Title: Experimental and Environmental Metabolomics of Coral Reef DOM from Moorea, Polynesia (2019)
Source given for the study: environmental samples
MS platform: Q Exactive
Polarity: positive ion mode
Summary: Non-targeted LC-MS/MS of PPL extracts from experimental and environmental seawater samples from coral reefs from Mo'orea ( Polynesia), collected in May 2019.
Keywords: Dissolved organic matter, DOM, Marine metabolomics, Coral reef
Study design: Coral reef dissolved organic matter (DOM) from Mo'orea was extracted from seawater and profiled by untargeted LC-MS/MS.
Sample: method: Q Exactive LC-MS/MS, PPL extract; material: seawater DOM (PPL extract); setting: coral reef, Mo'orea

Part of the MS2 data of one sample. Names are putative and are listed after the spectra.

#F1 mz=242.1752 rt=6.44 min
79.054 (4) [C6H7+ loss of C7H17NO3]
81.070 (16) [C6H9+ loss of C7H15NO3]
83.049 (8) [C5H7O+ loss of C8H17NO2]
83.086 (8) [C6H11+ loss of C7H13NO3]
91.054 (7) [C7H7+ loss of C6H17NO3]
93.070 (7) [C7H9+ loss of C6H15NO3]
95.086 (26) [C7H11+ loss of C6H13NO3]
97.065 (8) [C6H9O+ loss of C7H15NO2]
97.101 (3)
101.060 (29) [C5H9O2+ loss of C8H15NO]
105.070 (13) [C8H9+ loss of C5H15NO3]
107.086 (7) [C8H11+ loss of C5H13NO3]
109.065 (5) [C7H9O+ loss of C6H15NO2]
111.044 (29) [C6H7O2+ loss of C7H17NO]
111.080 (4) [C7H11O+ loss of C6H13NO2]
113.096 (4)
119.086 (19) [C9H11+ loss of C4H13NO3]
121.101 (10) [C9H13+ loss of C4H11NO3]
123.080 (17) [C8H11O+ loss of C5H13NO2]
129.055 (25)
129.069 (4) [C10H9+ loss of C3H15NO3]
133.101 (18) [C10H13+ loss of C3H11NO3]
135.117 (11) [C10H15+ loss of C3H9NO3]
137.133 (14) [C10H17+ loss of C3H7NO3]
147.065 (18)
147.117 (11) [C11H15+ loss of C2H9NO3]
161.133 (100) [C12H17+ loss of CH7NO3]
171.117 (23) [C13H15+ loss of H9NO3]
179.143 (59) [C12H19O+ loss of CH5NO2]
189.127 (37) [C13H17O+ loss of 2 H2O + NH3]
197.153 (3)
201.112 (8)
207.138 (30) [C13H19O2+ loss of H2O + NH3]
224.165 (6) [C13H22NO2+ loss of H2O]
225.149 (30) [C13H21O3+ loss of NH3]
242.171 (12)
#F2 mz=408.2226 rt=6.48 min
83.049 (3)
101.060 (5) [C5H9O2+]
111.044 (11) [C6H7O2+]
129.054 (6)
147.065 (2)
155.070 (16) [C8H11O3+]
173.081 (100) [C8H13O4+]
245.138 (10) [C12H21O5+ loss of C6H13NO4]
373.186 (4)
#F3 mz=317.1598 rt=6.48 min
83.049 (2)
99.044 (100) [C5H7O2+]
101.060 (8) [C5H9O2+]
111.044 (13) [C6H7O2+]
117.055 (8) [C5H9O3+]
129.055 (14)
147.065 (11) [C6H11O4+ loss of C9H14O3]
171.102 (28) [C9H15O3+ loss of C6H10O4]
201.112 (8) [C10H17O4+ loss of C5H8O3]
#F4 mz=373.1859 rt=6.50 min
83.049 (10) [C5H7O+]
101.060 (12) [C5H9O2+]
111.044 (30) [C6H7O2+]
127.075 (4)
129.055 (16)
147.065 (4) [C6H11O4+]
155.070 (53) [C8H11O3+]
173.081 (100) [C8H13O4+]
183.102 (4)
227.128 (7) [C12H19O4+ loss of C6H10O4]
245.138 (4) [C12H21O5+ loss of C6H8O3]
373.186 (21) [C18H29O8+ (precursor)]
#F5 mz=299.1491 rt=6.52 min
83.049 (2)
86.060 (3)
88.076 (6)
93.070 (5) [C7H9+]
95.086 (3)
99.044 (100) [C5H7O2+]
101.060 (5) [C5H9O2+ loss of C10H14O4]
107.086 (3)
109.065 (2)
109.101 (2)
111.044 (9) [C6H7O2+ loss of C9H16O4]
117.055 (3)
119.086 (3)
121.101 (2)
129.055 (9)
133.101 (3)
135.081 (2)
139.076 (9) [C8H11O2+ loss of C7H12O4]
147.065 (7) [C6H11O4+ loss of C9H12O2]
149.096 (2)
159.117 (2)
161.097 (3)
163.075 (5) [C10H11O2+ loss of C5H12O4]
171.102 (31) [C9H15O3+ loss of C6H8O3]
177.128 (3)
179.107 (11) [C11H15O2+ loss of C4H8O4]
195.138 (9) [C12H19O2+ loss of C3H4O4]
217.159 (4)
223.132 (3)
225.112 (8) [C12H17O4+ loss of C3H6O2]
235.169 (3)
241.144 (4) [C13H21O4+ loss of C2H2O2]
245.154 (3)
263.164 (5)
281.177 (3)
282.207 (7)
#F6 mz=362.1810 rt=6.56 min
81.034 (5) [C5H5O+]
83.049 (6) [C5H7O+]
93.070 (2)
99.044 (37) [C5H7O2+]
101.060 (17) [C5H9O2+]
107.086 (3)
109.029 (17) [C6H5O2+]
109.065 (3)
111.044 (37) [C6H7O2+]
123.081 (5) [C8H11O+]
127.039 (55) [C6H7O3+]
127.075 (2)
129.055 (37)
135.081 (2)
139.076 (2)
145.050 (43) [C6H9O4+]
147.065 (20) [C6H11O4+]
153.091 (3)
155.070 (12) [C8H11O3+]
173.081 (10) [C8H13O4+ loss of C8H15NO4]
181.086 (8) [C10H13O3+ loss of C6H15NO5]
183.102 (16) [C10H15O3+ loss of C6H13NO5]
191.071 (2)
199.097 (89) [C10H15O4+ loss of C6H13NO4]
201.112 (100) [C10H17O4+ loss of C6H11NO4]
217.107 (8) [C10H17O5+ loss of C6H11NO3]
273.184 (2)
291.196 (12)
309.134 (7) [C16H21O6+ loss of 2 H2O + NH3]
327.145 (12) [C16H23O7+ loss of H2O + NH3]
344.190 (2)
345.155 (22) [C16H25O8+ loss of NH3]
#F7 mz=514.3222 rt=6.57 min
81.070 (14) [C6H9+]
83.086 (3)
87.044 (15) [C4H7O2+]
89.060 (79) [C4H9O2+]
99.044 (100) [C5H7O2+]
99.081 (24) [C6H11O+]
107.086 (2)
117.055 (7) [C5H9O3+]
131.070 (4) [C6H11O3+]
133.086 (62) [C6H13O3+]
143.070 (3)
143.107 (9) [C8H15O2+]
151.097 (4)
161.081 (3)
177.112 (10) [C8H17O4+]
187.133 (3)
195.123 (4) [C8H19O5+]
215.128 (6) [C11H19O4+]
231.159 (6) [C12H23O4+]
259.154 (5) [C13H23O5+]
303.181 (16)
347.207 (9)
497.297 (12) [C23H45O11+ loss of NH3]
#F8 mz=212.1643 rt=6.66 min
79.054 (8) [C6H7+ loss of C6H15NO2]
81.070 (31) [C6H9+ loss of C6H13NO2]
83.086 (38) [C6H11+ loss of C6H11NO2]
84.081 (3)
85.065 (4)
86.060 (6) [C4H8NO+ loss of C8H14O]
86.097 (3)
91.054 (3)
93.070 (32) [C7H9+ loss of C5H13NO2]
95.086 (14) [C7H11+ loss of C5H11NO2]
96.081 (5) [C6H10N+ loss of C6H12O2]
97.065 (14) [C6H9O+ loss of C6H13NO]
97.101 (6) [C7H13+ loss of C5H9NO2]
100.076 (10) [C5H10NO+ loss of C7H12O]
107.086 (27) [C8H11+ loss of C4H11NO2]
109.101 (10) [C8H13+ loss of C4H9NO2]
110.097 (5) [C7H12N+ loss of C5H10O2]
111.081 (15) [C7H11O+ loss of C5H11NO]
114.091 (10) [C6H12NO+ loss of C6H10O]
121.101 (18) [C9H13+ loss of C3H9NO2]
123.117 (4) [C9H15+ loss of C3H7NO2]
124.112 (4) [C8H14N+ loss of C4H8O2]
125.096 (4)
125.133 (4)
128.107 (4) [C7H14NO+ loss of C5H8O]
135.117 (6) [C10H15+ loss of C2H7NO2]
142.159 (3)
149.133 (72) [C11H17+ loss of CH5NO2]
159.117 (12) [C12H15+ loss of 2 H2O + NH3]
166.159 (100) [C11H20N+ loss of CH2O2]
167.143 (22) [C11H19O+ loss of CH3NO]
177.127 (5) [C12H17O+ loss of H2O + NH3]
184.170 (13) [C11H22NO+ loss of CO]
194.154 (19) [C12H20NO+ loss of H2O]
195.138 (3)
212.164 (90) [C12H22NO2+ (precursor)]
#F9 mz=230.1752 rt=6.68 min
81.070 (7) [C6H9+ loss of C6H15NO3]
83.086 (9) [C6H11+ loss of C6H13NO3]
93.070 (7) [C7H9+ loss of C5H15NO3]
95.086 (4)
97.065 (4)
100.076 (2)
107.086 (6) [C8H11+ loss of C4H13NO3]
109.101 (3)
111.080 (4)
114.091 (2)
121.101 (5) [C9H13+ loss of C3H11NO3]
149.133 (25) [C11H17+ loss of CH7NO3]
159.117 (4)
166.159 (33) [C11H20N+ loss of CH2O2 + H2O]
167.143 (10) [C11H19O+ loss of CH5NO2]
177.127 (2)
184.170 (7) [C11H22NO+ loss of CH2O2]
194.154 (15) [C12H20NO+ loss of 2 H2O]
212.164 (100) [C12H22NO2+ loss of H2O]
213.149 (2)
#F10 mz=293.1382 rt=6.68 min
83.049 (12) [C5H7O+]
89.060 (6) [C4H9O2+]
93.070 (4)
101.060 (8) [C5H9O2+ loss of C11H12O3]
105.070 (5) [C8H9+ loss of C8H12O5]
107.086 (6) [C8H11+ loss of C8H10O5]
111.044 (100) [C6H7O2+ loss of C10H14O3]
119.086 (7) [C9H11+ loss of C7H10O5]
129.055 (45)
131.086 (4) [C10H11+ loss of C6H10O5]
133.101 (6) [C10H13+ loss of C6H8O5]
135.080 (4)
145.102 (5) [C11H13+ loss of C5H8O5]
147.066 (5) [C6H11O4+ loss of C10H10O]
147.080 (8) [C10H11O+ loss of C6H10O4]
149.096 (7) [C10H13O+ loss of C6H8O4]
157.101 (4)
159.117 (5) [C12H15+ loss of C4H6O5]
161.096 (4) [C11H13O+ loss of C5H8O4]
165.092 (4) [C10H13O2+ loss of C6H8O3]
173.133 (4)
175.075 (12) [C11H11O2+ loss of C5H10O3]
175.112 (4) [C12H15O+ loss of C4H6O4]
177.091 (5) [C11H13O2+ loss of C5H8O3]
183.102 (29) [C10H15O3+ loss of C6H6O2]
187.112 (5) [C13H15O+ loss of C3H6O4]
193.086 (4) [C11H13O3+ loss of C5H8O2]
201.128 (4) [C14H17O+ loss of C2H4O4]
221.081 (12) [C12H13O4+ loss of C4H8O]
229.123 (5) [C15H17O2+ loss of CH2O2 + H2O]
229.159 (4)
247.132 (4)
257.154 (4)
275.129 (7)
275.165 (4)
293.141 (10) [C16H21O5+ (precursor)]
#F11 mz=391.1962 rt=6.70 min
83.049 (8) [C5H7O+]
101.060 (17) [C5H9O2+]
111.044 (38) [C6H7O2+]
127.075 (2)
129.055 (27)
147.065 (13) [C6H11O4+]
149.023 (3)
155.070 (38) [C8H11O3+]
173.081 (100) [C8H13O4+]
183.102 (7) [C10H15O3+]
201.112 (25) [C10H17O4+ loss of C8H14O5]
227.128 (5) [C12H19O4+ loss of C6H12O5]
245.138 (9) [C12H21O5+ loss of C6H10O4]
373.186 (27) [C18H29O8+ loss of H2O]
#F12 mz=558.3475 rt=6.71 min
81.070 (10) [C6H9+]
83.086 (2)
87.044 (11) [C4H7O2+]
89.060 (67) [C4H9O2+]
99.044 (100) [C5H7O2+]
99.081 (23) [C6H11O+]
107.070 (2)
117.055 (7) [C5H9O3+]
131.070 (3)
133.086 (50) [C6H13O3+]
143.071 (3)
143.107 (7) [C8H15O2+]
151.097 (2)
177.112 (9) [C8H17O4+]
187.133 (6) [C10H19O3+]
195.123 (3)
215.128 (2)
231.159 (3)
239.149 (4)
303.181 (7) [C15H27O6+]
347.208 (5)
391.233 (3)
541.323 (6) [C25H49O12+ loss of NH3]
#F13 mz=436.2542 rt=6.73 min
83.049 (8) [C5H7O+]
87.044 (10) [C4H7O2+]
89.060 (7) [C4H9O2+]
93.070 (4) [C7H9+]
95.085 (4)
99.044 (3)
101.060 (20) [C5H9O2+]
107.086 (4)
109.065 (4) [C7H9O+]
111.044 (44) [C6H7O2+]
123.080 (3)
129.055 (53)
133.086 (4) [C6H13O3+]
147.065 (39) [C6H11O4+]
151.076 (4)
155.070 (21) [C8H11O3+]
169.086 (6) [C9H13O3+]
171.102 (3)
173.081 (86) [C8H13O4+]
183.102 (15) [C10H15O3+]
201.112 (74) [C10H17O4+]
227.126 (5)
245.138 (13) [C12H21O5+ loss of C8H17NO4]
291.200 (4)
329.160 (6)
337.181 (4)
355.152 (5)
355.192 (4)
373.187 (100) [C18H29O8+ loss of C2H9NO]
383.141 (5)
383.187 (6)
401.150 (8)
401.204 (10)
419.164 (11)
419.213 (4)
436.254 (13) [C20H38NO9+ (precursor)]
#F14 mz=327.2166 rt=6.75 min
79.054 (4) [C6H7+]
81.070 (7) [C6H9+]
93.070 (6) [C7H9+]
95.049 (4)
95.086 (4) [C7H11+]
97.101 (6) [C7H13+]
99.080 (27) [C6H11O+]
105.070 (4)
107.049 (15) [C7H7O+]
107.086 (5) [C8H11+]
109.065 (12) [C7H9O+]
109.101 (6) [C8H13+]
119.086 (7) [C9H11+]
121.065 (7) [C8H9O+]
121.101 (6) [C9H13+]
123.080 (8) [C8H11O+]
125.096 (7) [C8H13O+]
127.075 (10) [C7H11O2+]
131.086 (7) [C10H11+ loss of C8H20O5]
135.080 (6) [C9H11O+ loss of C9H20O4]
139.112 (3)
145.101 (7) [C11H13+ loss of C7H18O5]
147.080 (6) [C10H11O+ loss of C8H20O4]
149.096 (6) [C10H13O+ loss of C8H18O4]
161.096 (3)
163.112 (4)
165.091 (3)
173.133 (4) [C13H17+ loss of C5H14O5]
179.107 (5) [C11H15O2+ loss of C7H16O3]
191.143 (3)
201.127 (6)
219.138 (21)
237.148 (11)
255.174 (4)
273.185 (32) [C18H25O2+ loss of 3 H2O]
291.196 (100) [C18H27O3+ loss of 2 H2O]
#F15 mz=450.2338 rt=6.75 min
83.049 (7) [C5H7O+]
87.044 (4) [C4H7O2+]
89.060 (3)
97.028 (6) [C5H5O2+]
99.044 (6) [C5H7O2+]
101.060 (27) [C5H9O2+]
111.044 (55) [C6H7O2+]
115.039 (25) [C5H7O3+]
125.023 (100) [C6H5O3+]
129.055 (55)
132.045 (6)
143.034 (57) [C6H7O4+]
143.070 (6) [C7H11O3+]
147.065 (47) [C6H11O4+]
161.045 (10) [C6H9O5+]
161.081 (7) [C7H13O4+]
163.075 (3)
169.086 (8) [C9H13O3+]
179.071 (3)
183.102 (11) [C10H15O3+]
197.081 (70) [C10H13O4+]
201.112 (40) [C10H17O4+]
207.066 (4)
215.092 (13) [C10H15O5+]
215.127 (10) [C11H19O4+]
235.060 (4) [C12H11O5+]
253.071 (21)
269.093 (3)
291.179 (4)
297.133 (9)
307.118 (6)
315.144 (3)
325.129 (56)
343.139 (32)
415.201 (8)
433.183 (4)
#F16 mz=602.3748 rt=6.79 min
81.070 (11) [C6H9+]
83.086 (2)
87.044 (16) [C4H7O2+]
89.060 (100) [C4H9O2+]
99.044 (99) [C5H7O2+]
99.081 (25) [C6H11O+]
107.071 (2)
113.096 (3)
117.055 (6) [C5H9O3+]
131.070 (5) [C6H11O3+]
133.086 (73) [C6H13O3+]
143.070 (3)
143.107 (7) [C8H15O2+]
151.097 (3)
175.097 (2)
177.112 (17) [C8H17O4+]
187.133 (4)
195.123 (3)
215.128 (2)
221.138 (2)
231.123 (2)
231.159 (3)
239.149 (4) [C10H23O6+]
259.154 (3)
303.181 (8) [C15H27O6+]
347.207 (10)
391.233 (8)
435.258 (2)
585.348 (7) [C27H53O13+ loss of NH3]
#F17 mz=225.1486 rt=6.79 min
95.049 (8) [C6H7O+ loss of C7H14O2]
95.086 (3)
107.086 (3)
109.101 (2)
119.086 (3)
121.101 (8) [C9H13+ loss of C4H8O3]
123.044 (11) [C7H7O2+ loss of C6H14O]
123.080 (3)
137.096 (4)
141.055 (35) [C7H9O3+ loss of C6H12]
147.117 (4)
151.075 (3)
161.133 (5) [C12H17+ loss of CH2O2 + H2O]
165.128 (4)
179.143 (100) [C12H19O+ loss of CH2O2]
189.127 (17) [C13H17O+ loss of 2 H2O]
207.138 (56) [C13H19O2+ loss of H2O]
225.149 (37) [C13H21O3+ (precursor)]
#F18 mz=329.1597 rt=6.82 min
83.049 (16) [C5H7O+]
101.060 (66) [C5H9O2+]
107.086 (3)
111.044 (100) [C6H7O2+]
119.086 (2)
120.089 (2)
125.096 (2)
129.055 (96)
147.065 (53) [C6H11O4+ loss of C10H14O3]
153.091 (3)
170.118 (9)
183.102 (27) [C10H15O3+ loss of C6H10O4]
201.112 (96) [C10H17O4+ loss of C6H8O3]
312.217 (4)

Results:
F1 (242.1752): The ion is C13H24NO3+. Confidence 0.99.
F2 (408.2226): Ion C18H34NO9+, likely [M+NH4]+ of C18H30O9; structure open.
F3 (317.1598): The ion is C15H25O7+. Confidence 0.98.
F4 (373.1859): The ion is C18H29O8+.
F5 (299.1491): Best ion formula, uncertain: C15H23O6+. Confidence 0.84.
F6 (362.1810): Ion C16H28NO8+, likely [M+NH4]+ of C16H24O8; structure open. Confidence 1.00.
F7 (514.3222): Ion C23H48NO11+, likely [M+NH4]+ of C23H44O11; structure open. Confidence 0.96.
F8 (212.1643): The ion is C12H22NO2+.
F9 (230.1752): Ion C12H24NO3+, likely [M+H]+ of C12H23NO3; structure open. Confidence 0.98.
Chance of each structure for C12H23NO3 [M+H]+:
0.21 12-amino-12-oxododecanoic acid, NC(=O)CCCCCCCCCCC(=O)O (in silico)
0.79 something else
F10 (293.1382): Best ion formula, uncertain: C16H21O5+. Another ion of the same compound would help confirm this. Confidence 0.89.
F11 (391.1962): Ion C18H31O9+, likely [M+H]+ of C18H30O9; structure open.
F12 (558.3475): Ion C25H52NO12+, likely [M+NH4]+ of C25H48O12; structure open.
F13 (436.2542): Ion C20H38NO9+, likely [M+NH4]+ of C20H34O9; structure open.
F14 (327.2166): Ion C18H31O5+, likely [M+H]+ of C18H30O5; structure open.
F15 (450.2338): Ion C20H36NO10+, likely [M+NH4]+ of C20H32O10; structure open. Confidence 0.96.
F16 (602.3748): Ion C27H56NO13+, likely [M+NH4]+ of C27H52O13; structure open.
F17 (225.1486): Ion C13H21O3+, likely [M+H]+ of C13H20O3; structure open. Confidence 0.80.
F18 (329.1597): The ion is C16H25O7+. Confidence 0.99.
Chance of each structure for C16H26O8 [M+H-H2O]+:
0.17 6-[4-(5-carboxypentanoyloxy)butoxy]-6-oxohexanoic acid, O=C(O)CCCCC(=O)OCCCCOC(=O)CCCCC(=O)O
0.12 6-[3-(5-carboxypentanoyloxy)butoxy]-6-oxohexanoic acid, CC(CCOC(=O)CCCCC(=O)O)OC(=O)CCCCC(=O)O
0.12 CC(COC(=O)CCCCC(=O)O)COC(=O)CCCCC(=O)O
0.59 something else
